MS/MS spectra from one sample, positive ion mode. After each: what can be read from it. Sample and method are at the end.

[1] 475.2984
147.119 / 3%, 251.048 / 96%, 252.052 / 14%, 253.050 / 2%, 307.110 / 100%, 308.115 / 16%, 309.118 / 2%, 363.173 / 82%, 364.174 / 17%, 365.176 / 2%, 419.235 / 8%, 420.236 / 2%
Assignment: C28H44O4P+; most likely C28H43O4P as [M+H]+. No structure assigned. Class: Organic phosphoric acids and derivatives. Confidence 0.90. tR 493 s.
Possible structures for C28H43O4P [M+H]+ (probability): 0.30 bis(2,4-ditert-butylphenyl) hydrogen phosphate, CC(C)(C)c1ccc(OP(=O)(O)Oc2ccc(C(C)(C)C)cc2C(C)(C)C)c(C(C)(C)C)c1; 0.07 bis(2,6-ditert-butylphenyl) hydrogen phosphate, CC(C)(C)c1cccc(C(C)(C)C)c1OP(=O)(O)Oc1c(C(C)(C)C)cccc1C(C)(C)C; 0.04 CC(C)(C)CC(C)(C)c1ccc(OP(=O)(O)Oc2ccc(C(C)(C)CC(C)(C)C)cc2)cc1; 0.03 bis(3,5-ditert-butylphenyl) hydrogen phosphate, CC(C)(C)c1cc(OP(=O)(O)Oc2cc(C(C)(C)C)cc(C(C)(C)C)c2)cc(C(C)(C)C)c1; 0.56 not listed
Annotated peaks: 251.048: C12H12O4P+; 307.110: C16H20O4P+ loss of C12H24; 363.173: C20H28O4P+ loss of C8H16

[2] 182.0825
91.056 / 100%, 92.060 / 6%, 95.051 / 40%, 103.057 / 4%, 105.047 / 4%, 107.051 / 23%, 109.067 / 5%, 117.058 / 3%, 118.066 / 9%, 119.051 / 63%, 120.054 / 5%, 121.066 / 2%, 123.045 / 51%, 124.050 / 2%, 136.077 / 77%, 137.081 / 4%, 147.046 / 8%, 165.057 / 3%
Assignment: Level 2: Tyrosine | C9H11NO3 | [M+H]+ | NC(Cc1ccc(O)cc1)C(=O)O. (Organic acids and derivatives > Carboxylic acids and derivatives). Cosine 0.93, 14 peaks. tR 21 s.
Annotated peaks: 107.051: C7H7O+ hydroxybenzyl; 109.067: C7H9O+ from *Cc1ccc(O)cc1; 118.066: C8H8N+ loss of CH2O2 + H2O; 119.051: C8H7O+ loss of CH5NO2; 121.066: C8H9O+ loss of CH3NO2; 123.045: C7H7O2+ loss of C2H5NO; 136.077: C8H10NO+ tyrosine immonium; 147.046: C9H7O2+ loss of H2O + NH3; 165.057: C9H9O3+ loss of NH3

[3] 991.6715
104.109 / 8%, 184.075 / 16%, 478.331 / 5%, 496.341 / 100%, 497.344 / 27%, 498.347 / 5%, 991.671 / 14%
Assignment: Ion formula C48H101N2O14P2+; adduct and structure open. Class: Glycerophospholipids. Confidence 0.98. tR 422 s.
Annotated peaks: 104.109: C5H14NO+; 184.075: C5H15NO4P+; 478.331: C24H49NO6P+; 991.671: C48H101N2O14P2+ precursor

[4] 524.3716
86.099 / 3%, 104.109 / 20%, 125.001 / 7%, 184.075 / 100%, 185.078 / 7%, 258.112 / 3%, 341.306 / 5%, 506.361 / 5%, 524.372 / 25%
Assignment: Level 3: LPC 18:0 | C26H54NO7P | [M+H]+. The spectrum gives chain length, not branching or attachment site. tR 459 s.
Annotated peaks: 104.109: C5H14NO+; 125.001: C2H6O4P+; 184.075: C5H15NO4P+; 341.306: C21H41O3+ loss of C5H14NO4P; 524.372: C26H55NO7P+ precursor

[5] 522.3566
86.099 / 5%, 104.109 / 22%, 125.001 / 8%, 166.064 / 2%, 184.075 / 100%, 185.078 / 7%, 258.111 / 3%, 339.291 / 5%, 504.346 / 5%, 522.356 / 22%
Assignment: LPC 18:1, C26H52NO7P, [M+H]+; lysophosphatidylcholine by its class-specific fragments. Double-bond position and branching are not determined. tR 433 s.
Annotated peaks: 104.109: C5H14NO+; 125.001: C2H6O4P+; 184.075: C5H15NO4P+; 339.291: C21H39O3+ loss of C5H14NO4P; 504.346: C26H51NO6P+ loss of H2O; 522.356: C26H53NO7P+ precursor

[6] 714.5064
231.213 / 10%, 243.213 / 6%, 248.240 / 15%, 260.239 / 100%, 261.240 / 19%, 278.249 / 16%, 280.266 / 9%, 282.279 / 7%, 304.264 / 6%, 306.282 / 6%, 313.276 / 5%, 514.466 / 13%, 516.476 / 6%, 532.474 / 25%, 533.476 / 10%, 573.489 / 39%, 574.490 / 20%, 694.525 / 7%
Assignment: Level 3: PE 34:3 | C39H72NO8P | [M+H]+. Sum composition; the individual chains are not resolved. tR 574 s.
Annotated peaks: 231.213: C17H27+; 243.213: C18H27+; 248.240: C17H30N+; 260.239: C18H30N+; 278.249: C18H32NO+; 280.266: C18H34NO+; 306.282: C20H36NO+; 313.276: C19H37O3+; 514.466: C34H60NO2+; 573.489: C37H65O4+ loss of C2H8NO4P; 574.490: C36H64NO4+ loss of C3H9O4P

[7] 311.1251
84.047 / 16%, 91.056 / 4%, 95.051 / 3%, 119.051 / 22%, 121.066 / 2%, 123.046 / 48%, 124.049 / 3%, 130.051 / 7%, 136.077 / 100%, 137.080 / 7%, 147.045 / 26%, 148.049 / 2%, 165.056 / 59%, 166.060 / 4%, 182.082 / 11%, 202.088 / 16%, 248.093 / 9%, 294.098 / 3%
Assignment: C14H18N2O6, seen as [M+H]+. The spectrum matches Glutamyltyrosine, NC(CCC(=O)NC(Cc1ccc(O)cc1)C(=O)O)C(=O)O (MSI level 2). Isomers are not excluded. Compound class: Organic acids and derivatives > Carboxylic acids and derivatives. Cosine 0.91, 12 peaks. tR 32 s.
Annotated peaks: 119.051: C8H7O+ loss of C6H12N2O5; 123.046: C7H7O2+ loss of C7H12N2O4; 130.051: C5H8NO3+ from *C(=O)CCC(N)C(=O)O; 136.077: C8H10NO+ tyrosine immonium; 147.045: C9H7O2+ loss of C5H12N2O4; 165.056: C9H9O3+ from *C(Cc1ccc(O)cc1)C(=O)O; 182.082: C9H12NO3+ from *NC(Cc1ccc(O)cc1)C(=O)O; 202.088: C12H12NO2+ loss of C2H7NO4; 248.093: C13H14NO4+ loss of CH5NO2; 294.098: C14H16NO6+ loss of NH3

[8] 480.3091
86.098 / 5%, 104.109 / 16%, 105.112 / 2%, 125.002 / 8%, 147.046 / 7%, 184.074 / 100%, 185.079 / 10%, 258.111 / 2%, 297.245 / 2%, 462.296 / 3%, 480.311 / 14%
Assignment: Lipid: LPC 15:1 (C23H46NO7P, [M+H]+). tR 385 s.
Annotated peaks: 86.098: C5H12N+; 104.109: C5H14NO+; 125.002: C2H6O4P+; 147.046: C9H7O2+; 184.074: C5H15NO4P+; 480.311: C23H47NO7P+ precursor

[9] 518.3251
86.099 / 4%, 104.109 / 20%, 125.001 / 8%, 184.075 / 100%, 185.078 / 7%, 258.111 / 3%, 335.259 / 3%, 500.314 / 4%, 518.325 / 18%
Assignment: Fragments are those of a lysophosphatidylcholine. Mass fits LPC 18:3, C26H48NO7P, as [M+H]+. tR 391 s.
Annotated peaks: 104.109: C5H14NO+; 125.001: C2H6O4P+; 184.075: C5H15NO4P+; 500.314: C26H47NO6P+ loss of H2O; 518.325: C26H49NO7P+ precursor

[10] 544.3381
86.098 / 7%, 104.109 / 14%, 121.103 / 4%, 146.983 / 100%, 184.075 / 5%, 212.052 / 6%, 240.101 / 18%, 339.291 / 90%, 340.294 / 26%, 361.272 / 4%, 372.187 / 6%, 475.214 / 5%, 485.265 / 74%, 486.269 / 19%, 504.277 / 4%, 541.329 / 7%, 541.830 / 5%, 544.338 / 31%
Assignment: C26H52NNaO7P+; most likely C26H52NO7P as [M+Na]+. No structure assigned. Class: Glycerophospholipids. Confidence 0.94. tR 425 s.
Annotated peaks: 104.109: C5H14NO+; 146.983: C2H5NaO4P+; 485.265: C23H43NaO7P+ loss of C3H9N

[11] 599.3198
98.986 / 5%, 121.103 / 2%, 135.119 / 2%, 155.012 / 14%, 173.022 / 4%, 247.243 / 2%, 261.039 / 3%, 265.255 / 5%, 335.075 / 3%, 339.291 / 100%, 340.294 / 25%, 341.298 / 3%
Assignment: C27H52O12P+; most likely C27H51O12P as [M+H]+. No structure assigned. Class: Glycerophospholipids. Confidence 0.99. tR 414 s.
Annotated peaks: 155.012: C3H8O5P+; 173.022: C3H10O6P+; 265.255: C18H33O+; 339.291: C21H39O3+

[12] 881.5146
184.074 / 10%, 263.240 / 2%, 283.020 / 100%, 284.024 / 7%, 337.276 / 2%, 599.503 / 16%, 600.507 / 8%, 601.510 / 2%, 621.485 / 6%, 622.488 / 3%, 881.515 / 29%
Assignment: C45H79NaO13P+; most likely C45H79O13P as [M+Na]+. No structure assigned. Class: Glycerophospholipids. Confidence 0.98. tR 558 s.
Annotated peaks: 184.074: C9H12O4+•; 283.020: C6H13NaO9P+; 881.515: C45H79NaO13P+ precursor

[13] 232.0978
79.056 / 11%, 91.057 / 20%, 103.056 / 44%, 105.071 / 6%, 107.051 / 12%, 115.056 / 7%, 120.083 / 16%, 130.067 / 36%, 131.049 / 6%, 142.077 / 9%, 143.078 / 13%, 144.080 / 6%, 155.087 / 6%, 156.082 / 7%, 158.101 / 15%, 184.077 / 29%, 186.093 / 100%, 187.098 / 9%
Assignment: C13H14NO3+; most likely C13H13NO3 as [M+H]+. No structure assigned. Class: Carboxylic acids and derivatives. Confidence 0.91. tR 218 s.
Possible structures for C13H13NO3 [M+H]+ (probability): 0.14 2-(furan-2-ylamino)-3-phenylpropanoic acid, O=C(O)C(Cc1ccccc1)Nc1ccco1; 0.14 O=C(O)C(Cc1ccccc1)N1CC=CC1=O (in silico); 0.03 2-(but-3-ynoylamino)-3-phenylpropanoic acid, C#CCC(=O)NC(Cc1ccccc1)C(=O)O; 0.69 not listed
Annotated peaks: 105.071: C8H9+ loss of C5H5NO3; 107.051: C7H7O+ loss of C6H7NO2; 115.056: C9H7+ loss of C4H7NO3; 120.083: C8H10N+ loss of C5H4O3; 131.049: C9H7O+ loss of C4H7NO2; 155.087: C12H11+ loss of CH3NO3; 156.082: C11H10N+ loss of C2H4O3; 184.077: C12H10NO+ loss of CH4O2; 186.093: C12H12NO+ loss of CH2O2

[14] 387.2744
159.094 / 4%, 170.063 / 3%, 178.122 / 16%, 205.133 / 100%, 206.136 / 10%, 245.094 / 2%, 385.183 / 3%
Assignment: Ion formula C20H36N4NaO2+; adduct and structure open. Confidence 0.98. tR 248 s.
Annotated peaks: 178.122: C9H17NNaO+; 205.133: C10H18N2NaO+ loss of C10H18N2O

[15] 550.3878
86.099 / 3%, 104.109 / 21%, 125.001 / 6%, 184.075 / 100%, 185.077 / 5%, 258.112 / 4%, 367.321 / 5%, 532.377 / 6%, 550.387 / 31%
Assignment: LPC 20:1, C28H56NO7P, [M+H]+; lysophosphatidylcholine by its class-specific fragments. tR 467 s.
Annotated peaks: 104.109: C5H14NO+; 125.001: C2H6O4P+; 184.075: C5H15NO4P+; 367.321: C23H43O3+ loss of C5H14NO4P; 550.387: C28H57NO7P+ precursor

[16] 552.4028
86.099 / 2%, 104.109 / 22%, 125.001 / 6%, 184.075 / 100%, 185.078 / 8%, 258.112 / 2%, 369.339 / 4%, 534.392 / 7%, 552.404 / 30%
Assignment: Lipid: LPC 20:0 (C28H58NO7P, [M+H]+). The spectrum gives chain length, not branching or attachment site. tR 500 s.
Annotated peaks: 125.001: C2H6O4P+; 184.075: C5H15NO4P+; 369.339: C23H45O3+ loss of C5H14NO4P; 552.404: C28H59NO7P+ precursor

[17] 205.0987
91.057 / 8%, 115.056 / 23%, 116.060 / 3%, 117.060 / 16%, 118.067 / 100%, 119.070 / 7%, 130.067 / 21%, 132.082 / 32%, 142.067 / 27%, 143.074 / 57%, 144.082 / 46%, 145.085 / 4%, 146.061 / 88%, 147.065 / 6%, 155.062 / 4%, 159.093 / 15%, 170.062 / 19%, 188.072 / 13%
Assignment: Neutral formula C11H12N2O2 ([M+H]+); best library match Tryptophan, SMILES NC(Cc1c[nH]c2ccccc12)C(=O)O. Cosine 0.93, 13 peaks. tR 56 s.
Annotated peaks: 115.056: C9H7+ loss of C2H6N2O2; 118.067: C8H8N+ from *c1c[nH]c2ccccc12; 130.067: C9H8N+ indolylmethyl (quinolinium); 132.082: C9H10N+ from *Cc1c[nH]c2ccccc12; 142.067: C10H8N+ loss of CH5NO2; 143.074: C10H9N+•; 144.082: C10H10N+ loss of CH3NO2; 146.061: C9H8NO+ loss of C2H5NO; 159.093: C10H11N2+ tryptophan immonium; 170.062: C11H8NO+ loss of H2O + NH3; 188.072: C11H10NO2+ loss of NH3

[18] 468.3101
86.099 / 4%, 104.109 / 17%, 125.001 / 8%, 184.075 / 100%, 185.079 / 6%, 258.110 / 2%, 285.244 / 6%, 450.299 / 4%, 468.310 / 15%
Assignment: LPC 14:0, C22H46NO7P, [M+H]+; lysophosphatidylcholine by its class-specific fragments. tR 385 s.
Annotated peaks: 125.001: C2H6O4P+; 184.075: C5H15NO4P+; 285.244: C17H33O3+ loss of C5H14NO4P; 468.310: C22H47NO7P+ precursor

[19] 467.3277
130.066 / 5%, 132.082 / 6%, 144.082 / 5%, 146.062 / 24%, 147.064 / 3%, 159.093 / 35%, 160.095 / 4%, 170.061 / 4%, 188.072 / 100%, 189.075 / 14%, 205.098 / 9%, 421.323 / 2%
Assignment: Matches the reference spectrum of FA 18:2 amide of tryptophan: C29H42N2O3, ion [M+H]+. The chain is known only by its carbons and double bonds. tR 501 s.
Annotated peaks: 130.066: C9H8N+; 132.082: C9H10N+; 144.082: C10H10N+; 146.062: C9H8NO+; 159.093: C10H11N2+; 170.061: C11H8NO+; 188.072: C11H10NO2+; 205.098: C11H13N2O2+; 421.323: C28H41N2O+ loss of CH2O2

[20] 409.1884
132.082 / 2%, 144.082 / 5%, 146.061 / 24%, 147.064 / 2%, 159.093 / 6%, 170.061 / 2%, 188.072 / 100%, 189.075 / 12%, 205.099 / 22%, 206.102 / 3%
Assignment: Ion formula C22H25N4O4+; adduct and structure open. Class: Indoles and derivatives. Confidence 0.99. tR 57 s.
Possible structures for C11H12N2O2 [2M+H]+ (probability): 0.30 Tryptophan, NC(Cc1c[nH]c2ccccc12)C(=O)O; 0.70 not listed
Annotated peaks: 144.082: C10H10N+; 146.061: C9H8NO+; 159.093: C10H11N2+; 188.072: C11H10NO2+; 205.099: C11H13N2O2+

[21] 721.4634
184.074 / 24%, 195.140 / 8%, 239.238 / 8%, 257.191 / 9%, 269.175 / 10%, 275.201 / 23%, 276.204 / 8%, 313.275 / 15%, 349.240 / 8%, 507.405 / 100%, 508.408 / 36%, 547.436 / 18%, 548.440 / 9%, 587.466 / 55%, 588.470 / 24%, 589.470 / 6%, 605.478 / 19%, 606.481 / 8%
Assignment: Unassigned. tR 507 s.

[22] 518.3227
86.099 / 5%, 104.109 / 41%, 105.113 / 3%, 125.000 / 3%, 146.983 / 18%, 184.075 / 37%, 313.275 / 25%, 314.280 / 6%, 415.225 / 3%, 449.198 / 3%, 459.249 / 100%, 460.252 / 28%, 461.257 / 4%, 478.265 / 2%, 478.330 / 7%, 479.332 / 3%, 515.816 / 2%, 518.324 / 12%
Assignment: Lipid LPC 16:0 (C24H50NO7P, [M+Na]+); chains and positions are not fixed. Confidence 0.95. tR 422 s.
Annotated peaks: 146.983: C2H5NaO4P+; 313.275: C19H37O3+; 459.249: C21H41NaO7P+ loss of C3H9N; 518.324: C24H50NNaO7P+ precursor

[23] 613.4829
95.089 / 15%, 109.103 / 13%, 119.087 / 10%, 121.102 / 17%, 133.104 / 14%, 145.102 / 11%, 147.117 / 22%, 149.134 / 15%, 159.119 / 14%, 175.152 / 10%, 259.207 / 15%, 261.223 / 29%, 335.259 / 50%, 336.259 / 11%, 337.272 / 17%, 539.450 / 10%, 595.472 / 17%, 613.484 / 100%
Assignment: C39H65O5+; most likely C39H64O5 as [M+H]+. No structure assigned. Class: Glycerolipids. Confidence 0.94. tR 576 s.
Annotated peaks: 109.103: C8H13+; 119.087: C9H11+; 121.102: C9H13+; 145.102: C11H13+; 149.134: C11H17+; 159.119: C12H15+; 259.207: C18H27O+; 261.223: C18H29O+; 335.259: C21H35O3+; 539.450: C36H59O3+ loss of C3H6O2; 613.484: C39H65O5+ precursor

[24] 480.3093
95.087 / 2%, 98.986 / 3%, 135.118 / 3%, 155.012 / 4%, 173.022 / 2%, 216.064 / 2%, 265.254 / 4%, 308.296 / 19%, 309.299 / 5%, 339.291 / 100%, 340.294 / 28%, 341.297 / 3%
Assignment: lysophosphatidylethanolamine; LPE 18:1; C23H46NO7P; [M+H]+. The chain is known only by its carbons and double bonds. tR 428 s.
Annotated peaks: 308.296: C20H38NO+ loss of C3H9O6P; 339.291: C21H39O3+ loss of C2H8NO4P

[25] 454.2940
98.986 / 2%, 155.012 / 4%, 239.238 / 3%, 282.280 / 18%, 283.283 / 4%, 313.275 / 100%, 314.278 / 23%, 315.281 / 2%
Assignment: [M+H]+ of LPE 16:0, C21H44NO7P (rule-based lipid annotation). Branching and the place of the chain on the backbone are not determined. tR 419 s.
Annotated peaks: 282.280: C18H36NO+ loss of C3H9O6P; 313.275: C19H37O3+ loss of C2H8NO4P

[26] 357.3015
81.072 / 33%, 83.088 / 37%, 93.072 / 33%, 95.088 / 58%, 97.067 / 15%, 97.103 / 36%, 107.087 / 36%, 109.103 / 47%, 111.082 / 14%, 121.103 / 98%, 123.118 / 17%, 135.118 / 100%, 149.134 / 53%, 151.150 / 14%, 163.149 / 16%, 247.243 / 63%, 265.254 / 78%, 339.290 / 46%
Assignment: MG 18:1, C21H40O4, [M+H]+ (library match). Double-bond position and branching are not determined. tR 516 s.
Annotated peaks: 111.082: C7H11O+; 121.103: C9H13+; 123.118: C9H15+; 135.118: C10H15+; 149.134: C11H17+; 151.150: C11H19+; 163.149: C12H19+ loss of C9H22O4; 247.243: C18H31+ loss of C3H10O4; 265.254: C18H33O+ loss of C3H8O3; 339.290: C21H39O3+ loss of H2O

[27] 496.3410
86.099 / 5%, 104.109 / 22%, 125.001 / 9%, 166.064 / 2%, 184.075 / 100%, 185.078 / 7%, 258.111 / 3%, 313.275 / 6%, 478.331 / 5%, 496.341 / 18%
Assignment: [M+H]+ of LPC 16:0, C24H50NO7P (rule-based lipid annotation). Branching and the place of the chain on the backbone are not determined. tR 422 s.
Annotated peaks: 104.109: C5H14NO+; 125.001: C2H6O4P+; 184.075: C5H15NO4P+; 313.275: C19H37O3+ loss of C5H14NO4P; 478.331: C24H49NO6P+ loss of H2O; 496.341: C24H51NO7P+ precursor

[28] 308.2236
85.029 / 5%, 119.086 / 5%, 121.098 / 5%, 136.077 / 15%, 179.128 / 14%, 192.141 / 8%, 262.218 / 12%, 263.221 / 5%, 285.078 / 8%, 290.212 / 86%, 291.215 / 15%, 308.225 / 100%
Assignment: C18H30NO3+; most likely C18H29NO3 as [M+H]+. No structure assigned. Confidence 0.97. tR 287 s.
Annotated peaks: 85.029: C4H5O2+; 119.086: C9H11+ loss of C9H19NO3; 136.077: C8H10NO+ loss of C10H20O2; 262.218: C17H28NO+ loss of CH2O2; 290.212: C18H28NO2+ loss of H2O; 308.225: C18H30NO3+ precursor

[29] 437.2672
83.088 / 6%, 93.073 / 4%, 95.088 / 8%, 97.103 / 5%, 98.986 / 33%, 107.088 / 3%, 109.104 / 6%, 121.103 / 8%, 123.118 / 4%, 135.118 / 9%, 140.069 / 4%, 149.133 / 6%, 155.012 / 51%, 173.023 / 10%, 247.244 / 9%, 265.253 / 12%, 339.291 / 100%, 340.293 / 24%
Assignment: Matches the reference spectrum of LPA 18:1: C21H41O7P, ion [M+H]+. tR 454 s.
Annotated peaks: 121.103: C9H13+; 123.118: C9H15+; 135.118: C10H15+; 149.133: C11H17+; 155.012: C3H8O5P+; 173.023: C3H10O6P+; 247.244: C18H31+ loss of C3H11O7P; 265.253: C18H33O+ loss of C3H9O6P; 339.291: C21H39O3+ loss of H3PO4

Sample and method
Source given for the study: food metagenome
MS platform: maXis
Study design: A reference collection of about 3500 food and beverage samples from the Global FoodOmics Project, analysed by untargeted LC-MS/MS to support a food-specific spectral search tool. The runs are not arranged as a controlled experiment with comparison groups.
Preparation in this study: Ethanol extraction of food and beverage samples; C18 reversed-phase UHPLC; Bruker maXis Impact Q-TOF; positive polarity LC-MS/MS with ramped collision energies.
Material: food and beverage
Extract: ethanol
Method: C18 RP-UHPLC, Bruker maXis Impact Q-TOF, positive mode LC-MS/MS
Project: Global Foodomics dataset 3500
